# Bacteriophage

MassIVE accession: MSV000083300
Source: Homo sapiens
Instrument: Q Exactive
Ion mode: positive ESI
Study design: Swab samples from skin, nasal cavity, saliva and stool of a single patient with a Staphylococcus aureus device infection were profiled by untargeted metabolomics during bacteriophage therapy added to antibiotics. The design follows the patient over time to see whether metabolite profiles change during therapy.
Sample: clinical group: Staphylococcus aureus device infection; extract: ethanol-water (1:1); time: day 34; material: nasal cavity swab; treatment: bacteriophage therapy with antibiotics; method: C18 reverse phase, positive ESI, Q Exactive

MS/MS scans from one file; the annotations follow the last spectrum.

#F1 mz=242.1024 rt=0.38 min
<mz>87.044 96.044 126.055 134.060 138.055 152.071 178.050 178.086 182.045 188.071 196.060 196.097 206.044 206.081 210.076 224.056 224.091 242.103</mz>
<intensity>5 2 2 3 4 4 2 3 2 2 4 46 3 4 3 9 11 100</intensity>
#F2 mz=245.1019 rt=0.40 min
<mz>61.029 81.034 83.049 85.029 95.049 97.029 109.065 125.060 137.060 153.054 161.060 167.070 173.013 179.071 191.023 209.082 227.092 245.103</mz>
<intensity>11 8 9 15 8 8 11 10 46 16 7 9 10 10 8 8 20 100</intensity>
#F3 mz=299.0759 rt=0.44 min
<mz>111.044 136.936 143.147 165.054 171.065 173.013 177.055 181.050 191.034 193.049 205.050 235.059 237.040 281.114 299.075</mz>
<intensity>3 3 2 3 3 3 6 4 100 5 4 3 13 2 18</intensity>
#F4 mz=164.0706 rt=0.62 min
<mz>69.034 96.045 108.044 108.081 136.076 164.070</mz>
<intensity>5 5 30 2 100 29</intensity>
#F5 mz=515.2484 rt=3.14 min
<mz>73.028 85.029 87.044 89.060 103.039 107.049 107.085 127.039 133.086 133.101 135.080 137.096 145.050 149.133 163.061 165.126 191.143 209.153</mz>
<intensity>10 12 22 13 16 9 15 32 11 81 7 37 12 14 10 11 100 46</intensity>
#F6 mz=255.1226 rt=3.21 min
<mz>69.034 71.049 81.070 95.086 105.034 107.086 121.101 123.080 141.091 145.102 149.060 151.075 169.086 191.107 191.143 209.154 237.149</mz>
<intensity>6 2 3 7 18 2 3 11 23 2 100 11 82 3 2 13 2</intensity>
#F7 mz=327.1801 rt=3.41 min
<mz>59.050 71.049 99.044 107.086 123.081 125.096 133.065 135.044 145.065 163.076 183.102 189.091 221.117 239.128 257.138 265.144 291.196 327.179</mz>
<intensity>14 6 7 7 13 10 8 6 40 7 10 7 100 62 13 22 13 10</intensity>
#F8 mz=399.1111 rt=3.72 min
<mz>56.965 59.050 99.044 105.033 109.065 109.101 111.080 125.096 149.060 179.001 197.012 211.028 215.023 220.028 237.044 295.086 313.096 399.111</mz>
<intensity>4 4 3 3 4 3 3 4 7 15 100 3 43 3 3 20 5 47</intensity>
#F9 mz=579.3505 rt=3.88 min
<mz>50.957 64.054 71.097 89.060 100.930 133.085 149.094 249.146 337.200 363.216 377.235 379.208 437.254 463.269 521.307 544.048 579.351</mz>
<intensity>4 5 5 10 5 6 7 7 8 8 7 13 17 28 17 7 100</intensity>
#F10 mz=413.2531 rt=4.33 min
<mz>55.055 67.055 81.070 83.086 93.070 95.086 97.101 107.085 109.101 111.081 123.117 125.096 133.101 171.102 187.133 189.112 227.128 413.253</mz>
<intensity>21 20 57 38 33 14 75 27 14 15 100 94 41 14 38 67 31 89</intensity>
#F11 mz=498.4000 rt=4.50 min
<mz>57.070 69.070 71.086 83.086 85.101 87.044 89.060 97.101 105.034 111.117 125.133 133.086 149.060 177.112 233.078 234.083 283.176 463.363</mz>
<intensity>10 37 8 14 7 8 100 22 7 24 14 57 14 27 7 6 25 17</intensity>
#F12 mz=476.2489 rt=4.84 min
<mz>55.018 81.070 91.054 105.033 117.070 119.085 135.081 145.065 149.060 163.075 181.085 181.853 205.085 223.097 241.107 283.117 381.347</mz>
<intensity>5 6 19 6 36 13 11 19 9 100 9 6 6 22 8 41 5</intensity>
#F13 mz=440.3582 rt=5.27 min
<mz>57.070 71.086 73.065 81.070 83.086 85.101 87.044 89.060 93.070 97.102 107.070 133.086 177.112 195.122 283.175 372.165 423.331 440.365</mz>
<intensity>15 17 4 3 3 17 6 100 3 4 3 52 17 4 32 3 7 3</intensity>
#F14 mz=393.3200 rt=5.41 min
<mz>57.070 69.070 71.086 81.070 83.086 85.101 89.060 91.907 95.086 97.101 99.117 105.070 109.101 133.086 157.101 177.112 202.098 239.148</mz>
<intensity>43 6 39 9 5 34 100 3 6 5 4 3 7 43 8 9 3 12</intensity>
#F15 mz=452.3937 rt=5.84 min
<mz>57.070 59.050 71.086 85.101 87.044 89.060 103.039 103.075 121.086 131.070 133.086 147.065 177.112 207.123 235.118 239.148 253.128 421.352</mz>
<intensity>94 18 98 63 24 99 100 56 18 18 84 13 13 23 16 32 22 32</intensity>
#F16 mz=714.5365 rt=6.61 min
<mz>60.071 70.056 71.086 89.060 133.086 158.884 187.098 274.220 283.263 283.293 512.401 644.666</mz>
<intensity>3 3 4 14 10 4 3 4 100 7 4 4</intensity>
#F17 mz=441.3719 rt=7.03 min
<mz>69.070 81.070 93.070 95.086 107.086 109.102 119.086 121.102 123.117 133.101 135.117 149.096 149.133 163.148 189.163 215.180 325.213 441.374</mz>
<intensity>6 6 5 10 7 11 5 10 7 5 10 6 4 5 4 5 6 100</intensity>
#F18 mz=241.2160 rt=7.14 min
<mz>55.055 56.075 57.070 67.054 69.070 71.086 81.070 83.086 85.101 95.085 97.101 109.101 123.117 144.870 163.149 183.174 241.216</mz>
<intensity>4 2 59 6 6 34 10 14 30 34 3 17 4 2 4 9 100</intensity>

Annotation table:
F1 (242.1024): Likely formula C11H15NO5 ([M+H]+, ion C11H16NO5+). Confidence 0.82.
Annotated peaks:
242.103 C11H16NO5+ precursor
224.091 C11H14NO4+ (H2O lost)
210.076 C10H12NO4+ (CH4O lost)
206.081 C11H12NO3+ (2 H2O lost)
196.097 C10H14NO3+ (CH2O2 lost)
196.060 C9H10NO4+ (C2H6O lost)
188.071 C11H10NO2+ (3 H2O lost)
182.045 C8H8NO4+ (C3H8O lost)
178.086 C10H12NO2+ (CH2O2 + H2O lost)
178.050 C9H8NO3+ (C2H8O2 lost)
152.071 C8H10NO2+ (C3H6O3 lost)
138.055 C7H8NO2+
134.060 C8H8NO+
126.055 C6H8NO2+
96.044 C5H6NO+
87.044 C4H7O2+
F2 (245.1019): Formula only (level 4): C11H16O6, [M+H]+.
Annotated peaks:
245.103 C11H17O6+ precursor
227.092 C11H15O5+ (H2O lost)
209.082 C11H13O4+ (2 H2O lost)
179.071 C10H11O3+ (CH6O3 lost)
167.070 C9H11O3+ (C2H6O3 lost)
161.060 C10H9O2+ (CH8O4 lost)
153.054 C8H9O3+ (C3H8O3 lost)
137.060 C8H9O2+
125.060 C7H9O2+
109.065 C7H9O+
97.029 C5H5O2+
95.049 C6H7O+
85.029 C4H5O2+
83.049 C5H7O+
81.034 C5H5O+
61.029 C2H5O2+
F3 (299.0759): Best formula C13H14O8 as [M+H]+; not identified further.
Annotated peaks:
299.075 C13H15O8+ precursor
237.040 C11H9O6+ (C2H6O2 lost)
205.050 C11H9O4+ (C2H6O4 lost)
193.049 C10H9O4+
191.034 C10H7O4+
177.055 C10H9O3+
F4 (164.0706): The ion is C9H10NO2+. Confidence 0.99.
Chance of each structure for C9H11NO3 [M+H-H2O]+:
4-(2-methylidene-5-oxopyrrol-1-yl)butanoic acid, C=C1C=CC(=O)N1CCCC(=O)O (0.18)
4-(2-Formyl-1H-pyrrol-1-yl)butanoic acid, O=Cc1cccn1CCCC(=O)O (0.04)
none of these (0.78)
Annotated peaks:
164.070 C9H10NO2+ precursor
136.076 C8H10NO+ (CO lost)
108.044 C6H6NO+ (C3H4O lost)
96.045 C5H6NO+ (C4H4O lost)
69.034 C4H5O+ (C5H5NO lost)
F5 (515.2484): The ion is C25H39O11+. Class: Saccharolipids. Confidence 1.00.
Annotated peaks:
209.153 C13H21O2+
191.143 C13H19O+
149.133 C11H17+
145.050 C6H9O4+
137.096 C9H13O+
135.080 C9H11O+
133.101 C10H13+
133.086 C6H13O3+
127.039 C6H7O3+
107.085 C8H11+
107.049 C7H7O+
103.039 C4H7O3+
89.060 C4H9O2+
87.044 C4H7O2+
85.029 C4H5O2+
73.028 C3H5O2+
F6 (255.1226): The ion is C13H19O5+.
Annotated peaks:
169.086 C9H13O3+ (C4H6O2 lost)
151.075 C9H11O2+
149.060 C9H9O2+
141.091 C8H13O2+
123.080 C8H11O+
105.034 C7H5O+
95.086 C7H11+
69.034 C4H5O+
F7 (327.1801): Ion formula probably C17H27O6+.
Annotated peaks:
327.179 C17H27O6+ precursor
265.144 C15H21O4+ (C2H6O2 lost)
257.138 C13H21O5+ (C4H6O lost)
239.128 C13H19O4+ (C4H8O2 lost)
221.117 C13H17O3+
183.102 C10H15O3+
163.076 C10H11O2+
145.065 C10H9O+
135.044 C8H7O2+
133.065 C9H9O+
125.096 C8H13O+
123.081 C8H11O+
107.086 C8H11+
99.044 C5H7O2+
71.049 C4H7O+
59.050 C3H7O+
F8 (399.1111): No confident match or formula.
F9 (579.3505): No confident match or formula.
F10 (413.2531): Ion formula probably C22H37O7+. Confidence 0.56.
Annotated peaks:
413.253 C22H37O7+ precursor
227.128 C12H19O4+
189.112 C9H17O4+
187.133 C10H19O3+
171.102 C9H15O3+
133.101 C10H13+
125.096 C8H13O+
123.117 C9H15+
111.081 C7H11O+
109.101 C8H13+
107.085 C8H11+
97.101 C7H13+
95.086 C7H11+
93.070 C7H9+
83.086 C6H11+
81.070 C6H9+
67.055 C5H7+
55.055 C4H7+
F11 (498.4000): Likely formula C25H52O8 ([M+NH4]+, ion C25H56NO8+).
Chance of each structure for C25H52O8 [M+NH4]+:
CCCCCCCCCCCC(O)COCCOCCOCCOCCOCCOCCO (in silico) (0.08)
CCCCCCCCCCC(O)CCOCCOCCOCCOCCOCCOCCO (in silico) (0.05)
none of these (0.87)
Annotated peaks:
463.363 C25H51O7+ (H2O + NH3 lost)
283.176 C12H27O7+
177.112 C8H17O4+
149.060 C9H9O2+
133.086 C6H13O3+
125.133 C9H17+
111.117 C8H15+
105.034 C7H5O+
97.101 C7H13+
89.060 C4H9O2+
87.044 C4H7O2+
85.101 C6H13+
83.086 C6H11+
71.086 C5H11+
69.070 C5H9+
57.070 C4H9+
F12 (476.2489): Ion formula probably C22H38NO10+.
Annotated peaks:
283.117 C14H19O6+
241.107 C12H17O5+
223.097 C12H15O4+
205.085 C12H13O3+
181.085 C10H13O3+
163.075 C10H11O2+
149.060 C9H9O2+
145.065 C10H9O+
135.081 C9H11O+
119.085 C9H11+
117.070 C9H9+
105.033 C7H5O+
91.054 C7H7+
81.070 C6H9+
55.018 C3H3O+
F13 (440.3582): Likely formula C22H46O7 ([M+NH4]+, ion C22H50NO7+). Class: Organooxygen compounds. Confidence 0.95.
Chance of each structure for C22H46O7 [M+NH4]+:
CCCCCCCCCCOCCOCCOCCOCCOCCOCCO (0.45)
CC(C)CCCCCCCOCCOCCOCCOCCOCCOCCO (0.06)
none of these (0.49)
Annotated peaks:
423.331 C22H47O7+ (NH3 lost)
283.175 C12H27O7+
177.112 C8H17O4+
133.086 C6H13O3+
89.060 C4H9O2+
87.044 C4H7O2+
85.101 C6H13+
71.086 C5H11+
57.070 C4H9+
F14 (393.3200): The ion is C21H45O6+. Class: Organooxygen compounds.
Annotated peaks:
239.148 C10H23O6+
157.101 C12H13+
109.101 C8H13+
97.101 C7H13+
95.086 C7H11+
85.101 C6H13+
83.086 C6H11+
81.070 C6H9+
71.086 C5H11+
69.070 C5H9+
57.070 C4H9+
F15 (452.3937): Likely formula C24H50O6 ([M+NH4]+, ion C24H54NO6+).
Chance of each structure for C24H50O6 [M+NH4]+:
CCCCCCCCCCCCCCOCCOCCOCCOCCOCCO (0.49)
none of these (0.51)
Annotated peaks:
421.352 C23H49O6+ (CH5N lost)
239.148 C10H23O6+
207.123 C9H19O5+
147.065 C6H11O4+
131.070 C6H11O3+
121.086 C5H13O3+
103.075 C5H11O2+
103.039 C4H7O3+
87.044 C4H7O2+
85.101 C6H13+
71.086 C5H11+
59.050 C3H7O+
57.070 C4H9+
F16 (714.5365): Likely formula C36H72O12 ([M+NH4]+, ion C36H76NO12+). Class: Fatty Acyls. Confidence 0.96.
Chance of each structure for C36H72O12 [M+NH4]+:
CCCCCCCCCCCCCCCC(=O)OCCOCCOCCOCCOCCOCCOCCOCCOCCOCCO (0.51)
none of these (0.49)
Annotated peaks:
283.263 C18H35O2+
133.086 C6H13O3+
89.060 C4H9O2+
F17 (441.3719): 11-oxo-alpha-amyrin, C30H48O2, [M+H]+, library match (level 2). SMILES C12(C)CCC(C)C(C)C1C1=CC(=O)C3C4(C)CCC(O)C(C)(C)C4CCC3(C)C1(C)CC2. (Prenol lipids).
Annotated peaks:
441.374 C30H49O2+ precursor
215.180 C16H23+
189.163 C14H21+
163.148 C12H19+
149.133 C11H17+
149.096 C10H13O+
135.117 C10H15+
133.101 C10H13+
123.117 C9H15+
121.102 C9H13+
119.086 C9H11+
109.102 C8H13+
107.086 C8H11+
95.086 C7H11+
93.070 C7H9+
81.070 C6H9+
69.070 C5H9+
F18 (241.2160): The ion is C15H29O2+. Class: Fatty Acyls.
Annotated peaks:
241.216 C15H29O2+ precursor
183.174 C12H23O+ (C3H6O lost)
163.149 C12H19+ (C3H10O2 lost)
123.117 C9H15+
109.101 C8H13+
97.101 C7H13+
95.085 C7H11+
85.101 C6H13+
83.086 C6H11+
81.070 C6H9+
71.086 C5H11+
69.070 C5H9+
67.054 C5H7+
57.070 C4H9+
55.055 C4H7+
